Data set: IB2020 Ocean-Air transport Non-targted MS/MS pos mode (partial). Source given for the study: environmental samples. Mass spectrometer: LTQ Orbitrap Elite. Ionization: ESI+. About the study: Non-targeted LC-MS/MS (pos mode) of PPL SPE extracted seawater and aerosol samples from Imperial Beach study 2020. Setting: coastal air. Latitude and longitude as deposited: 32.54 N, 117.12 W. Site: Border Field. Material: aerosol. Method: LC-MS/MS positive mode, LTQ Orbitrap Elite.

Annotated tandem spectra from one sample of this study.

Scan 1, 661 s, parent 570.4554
57.0705 / 7 [C4H9+]; 71.0851 / 17 [C5H11+]; 85.1006 / 17 [C6H13+]; 87.0435 / 5 [C4H7O2+]; 89.0591 / 89 [C4H9O2+]; 99.1161 / 4 [C7H15+]; 107.0698 / 8 [C4H11O3+]; 117.0905 / 7 [C6H13O2+]; 130.0859 / 5; 133.0853 / 100 [C6H13O3+]; 149.0593 / 4; 163.0746 / 9; 177.1114 / 27 [C8H17O4+]; 191.0695 / 9; 371.2248 / 6
Annotation: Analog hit: Polidocanol | CCCCCCCCCCCCOCCOCCOCCOCCOCCOCCOCCOCCOCCO | [M+NH4]+ | delta -30.0106 | -CH2O. 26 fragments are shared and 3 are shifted. Likely C29H60O9, observed as [M+NH4]+. Treat the relationship as a lead only.

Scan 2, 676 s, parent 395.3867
57.0694 / 7 [C4H9+]; 69.0694 / 64 [C5H9+]; 71.0850 / 13 [C5H11+]; 81.0694 / 17 [C6H9+]; 83.0850 / 56 [C6H11+]; 85.0643 / 8 [C5H9O+]; 85.1007 / 10 [C6H13+]; 95.0850 / 44 [C7H11+]; 97.1006 / 67 [C7H13+]; 109.1006 / 100 [C8H13+]; 111.1163 / 75 [C8H15+]; 121.1008 / 7 [C9H13+]; 123.1163 / 68 [C9H15+]; 125.1320 / 29 [C9H17+]; 127.1112 / 16 [C8H15O+]; 135.1164 / 9 [C10H15+]; 137.1319 / 52 [C10H17+]; 139.1477 / 8 [C10H19+]; 149.1320 / 24 [C11H17+]; 151.1476 / 62 [C11H19+]; 163.1473 / 9 [C12H19+]; 165.1632 / 21 [C12H21+]; 177.1633 / 9 [C13H21+]; 179.1788 / 10 [C13H23+]; 191.1788 / 23 [C14H23+]; 193.1944 / 12 [C14H25+]; 233.2254 / 9; 235.2411 / 5
Annotation: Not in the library, but it fragments like FA 22:1 offset by +56.0626 = +C4H8. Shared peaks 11, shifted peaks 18. So [M+H]+ of C26H50O2. Reads as C4H8 more (longer chain). The formula is firmer than the structure.

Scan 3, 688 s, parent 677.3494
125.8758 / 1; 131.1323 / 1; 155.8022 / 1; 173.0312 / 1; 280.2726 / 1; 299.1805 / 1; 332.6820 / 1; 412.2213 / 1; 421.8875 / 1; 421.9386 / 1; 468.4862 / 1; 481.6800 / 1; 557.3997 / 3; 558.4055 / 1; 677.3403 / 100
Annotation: Unassigned.
